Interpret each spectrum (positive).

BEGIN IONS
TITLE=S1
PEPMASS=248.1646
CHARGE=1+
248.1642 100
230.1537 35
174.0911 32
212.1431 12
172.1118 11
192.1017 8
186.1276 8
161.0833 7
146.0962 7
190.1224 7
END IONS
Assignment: Fragments: 230.1537 C15H20NO+, 174.0911 C11H12NO+. Ion formula C15H22NO2+; adduct and structure open. Estimated probability 1.00. Elutes at 3.0 min.

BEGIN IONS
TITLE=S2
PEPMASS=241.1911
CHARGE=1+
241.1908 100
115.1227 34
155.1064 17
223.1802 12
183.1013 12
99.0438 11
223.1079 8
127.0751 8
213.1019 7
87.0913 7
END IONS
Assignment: Fragment formulas: 155.1064 C9H15O2+, 115.1227 C6H15N2+. Ion formula probably C13H25N2O2+. Estimated probability 0.79. Elutes at 3.9 min.

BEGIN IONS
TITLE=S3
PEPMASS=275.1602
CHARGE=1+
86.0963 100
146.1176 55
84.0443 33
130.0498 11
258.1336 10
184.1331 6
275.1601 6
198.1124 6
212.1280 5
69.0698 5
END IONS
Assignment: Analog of gamma-Glutamylleucine (CC(C)CC(N=C(O)CCC(N)C(=O)O)C(=O)O); mass difference +14.0157, +CH2. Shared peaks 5, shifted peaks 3. Likely C12H22N2O5, observed as [M+H]+. Most simply one more CH2 (methylated form or homolog), position undetermined. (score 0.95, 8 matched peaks). Elutes at 3.4 min.

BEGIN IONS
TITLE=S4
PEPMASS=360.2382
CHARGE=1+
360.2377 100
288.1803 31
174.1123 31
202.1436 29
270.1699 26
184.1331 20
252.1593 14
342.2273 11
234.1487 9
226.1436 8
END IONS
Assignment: Likely formula C18H33NO6 ([M+H]+, ion C18H34NO6+). Estimated probability 0.91. Elutes at 3.4 min.

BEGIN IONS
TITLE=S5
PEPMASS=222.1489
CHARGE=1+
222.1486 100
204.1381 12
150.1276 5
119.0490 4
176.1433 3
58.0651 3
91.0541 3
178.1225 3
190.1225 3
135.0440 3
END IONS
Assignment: Ion formula probably C13H20NO2+. Estimated probability 0.88. Elutes at 3.9 min.

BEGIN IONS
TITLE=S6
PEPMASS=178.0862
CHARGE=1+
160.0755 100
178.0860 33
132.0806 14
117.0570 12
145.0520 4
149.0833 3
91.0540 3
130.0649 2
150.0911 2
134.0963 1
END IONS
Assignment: Likely formula C10H11NO2 ([M+H]+, ion C10H12NO2+). Estimated probability 0.79. Elutes at 3.3 min.

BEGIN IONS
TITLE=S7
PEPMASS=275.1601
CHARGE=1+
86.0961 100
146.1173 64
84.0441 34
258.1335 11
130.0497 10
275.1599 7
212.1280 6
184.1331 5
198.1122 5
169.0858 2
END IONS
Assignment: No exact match. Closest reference: gamma-Glutamylleucine, CC(C)CC(N=C(O)CCC(N)C(=O)O)C(=O)O ([M+H]+ 261.1445), shifted by +14.0157 (+CH2). 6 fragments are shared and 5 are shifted. So [M+H]+ of C12H22N2O5. Suggests one more CH2 (methylated form or homolog). Elutes at 3.6 min.

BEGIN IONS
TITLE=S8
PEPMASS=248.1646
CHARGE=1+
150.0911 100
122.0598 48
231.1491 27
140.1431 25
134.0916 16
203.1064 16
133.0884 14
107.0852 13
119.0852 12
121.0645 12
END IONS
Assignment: Fragment formulas: 150.0911 C9H12NO+, 140.1431 C9H18N+, 122.0598 C7H8NO+. Ion formula C15H22NO2+; adduct and structure open. Estimated probability 0.95. Elutes at 4.0 min.

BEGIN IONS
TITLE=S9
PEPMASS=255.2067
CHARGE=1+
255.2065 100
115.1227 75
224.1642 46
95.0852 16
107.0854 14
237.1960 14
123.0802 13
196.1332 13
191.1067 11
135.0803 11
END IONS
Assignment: Ion formula probably C14H27N2O2+. Estimated probability 0.79. Elutes at 4.2 min.

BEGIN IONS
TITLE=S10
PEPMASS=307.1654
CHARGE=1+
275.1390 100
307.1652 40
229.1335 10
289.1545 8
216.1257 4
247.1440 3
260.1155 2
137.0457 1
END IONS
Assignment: Assigned ions: 289.1545 C16H21N2O3+, 275.1390 C15H19N2O3+, 229.1335 C14H17N2O+. Likely formula C16H22N2O4 ([M+H]+, ion C16H23N2O4+). Estimated probability 0.76. Elutes at 3.5 min.

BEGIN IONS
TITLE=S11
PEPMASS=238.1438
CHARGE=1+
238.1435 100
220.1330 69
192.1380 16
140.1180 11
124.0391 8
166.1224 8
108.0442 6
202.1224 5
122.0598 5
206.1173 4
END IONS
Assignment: Likely formula C13H19NO3 ([M+H]+, ion C13H20NO3+). Estimated probability 0.84. Elutes at 3.6 min.

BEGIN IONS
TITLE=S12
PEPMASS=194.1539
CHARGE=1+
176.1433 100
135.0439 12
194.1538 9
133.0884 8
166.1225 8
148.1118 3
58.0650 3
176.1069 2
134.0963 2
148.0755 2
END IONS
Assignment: Ion formula C12H20NO+; adduct and structure open. Likely class: Pyridines and derivatives. Estimated probability 1.00. Elutes at 3.7 min.

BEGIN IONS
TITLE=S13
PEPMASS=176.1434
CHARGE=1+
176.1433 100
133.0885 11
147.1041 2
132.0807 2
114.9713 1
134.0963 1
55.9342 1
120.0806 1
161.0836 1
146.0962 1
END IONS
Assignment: Fragment formulas: 134.0963 C9H12N+, 132.0807 C9H10N+, 120.0806 C8H10N+. Ion formula C12H18N+; adduct and structure open. Estimated probability 1.00. Elutes at 3.5 min.

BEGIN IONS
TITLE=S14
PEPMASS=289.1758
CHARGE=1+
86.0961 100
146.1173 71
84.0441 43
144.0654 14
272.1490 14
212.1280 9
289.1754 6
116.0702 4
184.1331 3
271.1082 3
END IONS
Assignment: Fragments: 272.1490 C13H22NO5+, 212.1280 C11H18NO3+, 146.1173 C7H16NO2+, 144.0654 C6H10NO3+, 86.0961 C5H12N+, 84.0441 C4H6NO+. Likely formula C13H24N2O5 ([M+H]+, ion C13H25N2O5+). Estimated probability 1.00. Elutes at 3.8 min.
Structure candidates for C13H24N2O5 [M+H]+, most likely first: COC(=O)C(N)CCC(=O)NC(CC(C)C)C(=O)OC (in silico): 0.13 | other: 0.87

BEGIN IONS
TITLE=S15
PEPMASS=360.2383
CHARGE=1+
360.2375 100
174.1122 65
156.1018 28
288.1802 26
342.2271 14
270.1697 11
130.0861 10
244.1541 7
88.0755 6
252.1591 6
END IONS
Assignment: Assigned ions: 288.1802 C14H26NO5+, 174.1122 C8H16NO3+, 156.1018 C8H14NO2+. Likely formula C18H33NO6 ([M+H]+, ion C18H34NO6+). Estimated probability 0.86. Elutes at 3.5 min.

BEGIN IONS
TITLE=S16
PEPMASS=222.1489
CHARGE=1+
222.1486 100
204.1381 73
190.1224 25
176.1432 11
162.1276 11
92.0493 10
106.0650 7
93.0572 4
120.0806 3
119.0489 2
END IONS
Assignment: Peaks explained: 204.1381 C13H18NO+, 190.1224 C12H16NO+, 176.1432 C12H18N+. Ion formula C13H20NO2+; adduct and structure open. Estimated probability 1.00. Elutes at 3.7 min.

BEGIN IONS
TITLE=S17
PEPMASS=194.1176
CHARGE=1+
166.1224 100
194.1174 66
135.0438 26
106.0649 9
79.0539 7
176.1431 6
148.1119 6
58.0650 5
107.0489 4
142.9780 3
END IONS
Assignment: Likely formula C11H15NO2 ([M+H]+, ion C11H16NO2+). Likely class: Pyridines and derivatives. Estimated probability 0.97. Elutes at 4.1 min.

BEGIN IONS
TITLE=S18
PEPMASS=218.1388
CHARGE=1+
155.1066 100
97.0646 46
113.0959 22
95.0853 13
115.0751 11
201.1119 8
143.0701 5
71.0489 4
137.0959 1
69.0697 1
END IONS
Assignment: Ion formula C10H20NO4+; adduct and structure open. Estimated probability 1.00. Elutes at 4.3 min.

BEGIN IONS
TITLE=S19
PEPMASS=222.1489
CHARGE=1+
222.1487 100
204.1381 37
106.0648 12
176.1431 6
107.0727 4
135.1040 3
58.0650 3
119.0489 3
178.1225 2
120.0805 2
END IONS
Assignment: Fragment formulas: 204.1381 C13H18NO+, 176.1431 C12H18N+, 106.0648 C7H8N+. Ion formula C13H20NO2+; adduct and structure open. Estimated probability 1.00. Elutes at 3.2 min.

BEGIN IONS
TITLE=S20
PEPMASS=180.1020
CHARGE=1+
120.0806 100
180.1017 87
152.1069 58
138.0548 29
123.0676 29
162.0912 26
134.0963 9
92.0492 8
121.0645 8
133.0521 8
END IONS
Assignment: Assigned ions: 162.0912 C10H12NO+, 152.1069 C9H14NO+, 138.0548 C7H8NO2+, 134.0963 C9H12N+, 120.0806 C8H10N+, 92.0492 C6H6N+. Ion formula C10H14NO2+; adduct and structure open. Estimated probability 1.00. Elutes at 4.0 min.

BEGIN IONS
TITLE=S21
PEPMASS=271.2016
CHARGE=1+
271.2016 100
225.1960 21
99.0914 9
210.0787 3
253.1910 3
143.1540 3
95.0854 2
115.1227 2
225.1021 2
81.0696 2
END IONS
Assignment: Likely formula C14H26N2O3 ([M+H]+, ion C14H27N2O3+). Estimated probability 0.77. Elutes at 4.1 min.

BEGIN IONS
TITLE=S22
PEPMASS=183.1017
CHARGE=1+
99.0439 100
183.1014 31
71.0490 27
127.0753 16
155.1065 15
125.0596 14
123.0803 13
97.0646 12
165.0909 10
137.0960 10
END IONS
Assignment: Assigned ions: 99.0439 C5H7O2+, 71.0490 C4H7O+. Ion formula C10H15O3+; adduct and structure open. May be an in-source fragment. Estimated probability 1.00. Elutes at 3.2 min.

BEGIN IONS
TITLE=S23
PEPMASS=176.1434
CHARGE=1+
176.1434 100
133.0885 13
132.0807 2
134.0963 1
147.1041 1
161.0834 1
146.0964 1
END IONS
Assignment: Ion formula C12H18N+; adduct and structure open. Estimated probability 1.00. Elutes at 3.3 min.

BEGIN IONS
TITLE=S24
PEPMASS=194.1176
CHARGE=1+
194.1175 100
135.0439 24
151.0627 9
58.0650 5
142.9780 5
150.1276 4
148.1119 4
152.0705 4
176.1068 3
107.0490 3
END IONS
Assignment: Peaks explained: 150.1276 C10H16N+, 148.1119 C10H14N+, 135.0439 C8H7O2+, 58.0650 C3H8N+. Likely formula C11H15NO2 ([M+H]+, ion C11H16NO2+). Estimated probability 0.86. Elutes at 3.1 min.

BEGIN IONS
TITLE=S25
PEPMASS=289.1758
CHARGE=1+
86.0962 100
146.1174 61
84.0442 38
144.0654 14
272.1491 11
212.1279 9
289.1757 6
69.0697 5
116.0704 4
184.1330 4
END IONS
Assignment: Likely formula C13H24N2O5 ([M+H]+, ion C13H25N2O5+). Likely class: Carboxylic acids and derivatives. Estimated probability 1.00. Elutes at 3.7 min.
Structure candidates for C13H24N2O5 [M+H]+, most likely first: COC(=O)C(N)CCC(=O)NC(CC(C)C)C(=O)OC (in silico): 0.13 | other: 0.87

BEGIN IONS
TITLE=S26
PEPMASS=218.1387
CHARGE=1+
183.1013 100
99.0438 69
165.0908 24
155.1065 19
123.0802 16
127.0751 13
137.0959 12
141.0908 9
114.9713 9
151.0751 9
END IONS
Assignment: Ion formula C10H20NO4+; adduct and structure open. Estimated probability 1.00. Elutes at 3.2 min.

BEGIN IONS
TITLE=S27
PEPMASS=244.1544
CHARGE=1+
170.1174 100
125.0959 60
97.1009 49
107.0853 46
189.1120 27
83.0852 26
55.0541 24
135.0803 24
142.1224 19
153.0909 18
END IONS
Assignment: Peaks explained: 170.1174 C9H16NO2+, 125.0959 C8H13O+, 107.0853 C8H11+, 97.1009 C7H13+. Ion formula C12H22NO4+; adduct and structure open. Estimated probability 1.00. Elutes at 3.2 min.

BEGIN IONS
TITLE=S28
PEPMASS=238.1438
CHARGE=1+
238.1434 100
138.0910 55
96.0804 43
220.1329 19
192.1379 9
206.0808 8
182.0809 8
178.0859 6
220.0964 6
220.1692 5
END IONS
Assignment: Assigned ions: 138.0910 C8H12NO+, 96.0804 C6H10N+. Ion formula C13H20NO3+; adduct and structure open. Estimated probability 0.99. Elutes at 3.3 min.

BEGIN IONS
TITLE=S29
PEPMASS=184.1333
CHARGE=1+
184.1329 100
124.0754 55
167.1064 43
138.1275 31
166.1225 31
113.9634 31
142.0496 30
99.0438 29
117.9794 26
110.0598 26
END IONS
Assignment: Fragments: 167.1064 C10H15O2+, 166.1225 C10H16NO+, 138.1275 C9H16N+, 124.0754 C7H10NO+. Ion formula C10H18NO2+; adduct and structure open. Estimated probability 0.99. Elutes at 3.4 min.

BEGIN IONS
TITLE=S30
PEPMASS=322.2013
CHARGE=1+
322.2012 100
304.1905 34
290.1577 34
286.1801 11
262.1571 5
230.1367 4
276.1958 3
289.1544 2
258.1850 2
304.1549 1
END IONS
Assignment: Ion formula C18H28NO4+; adduct and structure open. Estimated probability 0.99. Elutes at 4.2 min.

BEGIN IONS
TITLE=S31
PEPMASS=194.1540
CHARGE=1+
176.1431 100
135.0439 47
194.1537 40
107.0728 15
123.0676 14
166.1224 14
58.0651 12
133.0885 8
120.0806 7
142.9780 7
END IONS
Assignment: Likely formula C12H19NO ([M+H]+, ion C12H20NO+). Estimated probability 0.97. Elutes at 4.0 min.

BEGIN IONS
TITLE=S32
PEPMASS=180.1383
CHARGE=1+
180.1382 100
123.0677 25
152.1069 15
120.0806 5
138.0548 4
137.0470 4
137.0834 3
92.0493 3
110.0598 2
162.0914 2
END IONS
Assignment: Ion formula C11H18NO+; adduct and structure open. Estimated probability 1.00. Elutes at 3.9 min.

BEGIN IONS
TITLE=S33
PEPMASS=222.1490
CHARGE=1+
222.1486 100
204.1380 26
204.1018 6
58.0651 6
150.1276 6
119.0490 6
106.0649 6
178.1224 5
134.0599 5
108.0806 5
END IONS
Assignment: Ion formula C13H20NO2+; adduct and structure open. Estimated probability 0.98. Elutes at 3.5 min.

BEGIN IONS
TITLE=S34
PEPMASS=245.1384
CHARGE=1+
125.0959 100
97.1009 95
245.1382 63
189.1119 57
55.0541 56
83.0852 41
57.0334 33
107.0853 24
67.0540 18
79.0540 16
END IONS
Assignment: Ion formula C12H21O5+; adduct and structure open. Estimated probability 1.00. Elutes at 3.8 min.

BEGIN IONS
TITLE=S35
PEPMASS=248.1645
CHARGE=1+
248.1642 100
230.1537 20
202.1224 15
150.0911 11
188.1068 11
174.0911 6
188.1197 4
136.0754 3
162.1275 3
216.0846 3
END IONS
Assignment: Likely formula C15H21NO2 ([M+H]+, ion C15H22NO2+). Estimated probability 0.84. Elutes at 3.6 min.

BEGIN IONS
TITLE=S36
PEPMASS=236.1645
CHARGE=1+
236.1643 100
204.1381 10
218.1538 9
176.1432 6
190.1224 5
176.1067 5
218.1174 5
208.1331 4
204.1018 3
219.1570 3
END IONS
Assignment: Ion formula C14H22NO2+; adduct and structure open. Estimated probability 0.95. Elutes at 4.2 min.

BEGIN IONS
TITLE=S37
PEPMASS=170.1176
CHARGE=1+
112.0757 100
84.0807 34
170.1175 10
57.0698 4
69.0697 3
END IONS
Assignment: Assigned ions: 112.0757 C6H10NO+, 84.0807 C5H10N+. Ion formula C9H16NO2+; adduct and structure open. Estimated probability 1.00. Elutes at 3.5 min.

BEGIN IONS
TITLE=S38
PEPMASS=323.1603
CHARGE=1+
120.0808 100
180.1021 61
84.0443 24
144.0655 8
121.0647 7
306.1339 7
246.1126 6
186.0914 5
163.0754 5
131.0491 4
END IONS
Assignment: Likely formula C16H22N2O5 ([M+H]+, ion C16H23N2O5+). Likely class: Carboxylic acids and derivatives. Estimated probability 1.00. Elutes at 4.0 min.
Structure candidates for C16H22N2O5 [M+H]+, most likely first: COC(=O)C(N)CCC(=O)NC(Cc1ccccc1)C(=O)OC (in silico): 0.19 | other: 0.81

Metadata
MS platform: Orbitrap Fusion Lumos
Material: algal extract
Method: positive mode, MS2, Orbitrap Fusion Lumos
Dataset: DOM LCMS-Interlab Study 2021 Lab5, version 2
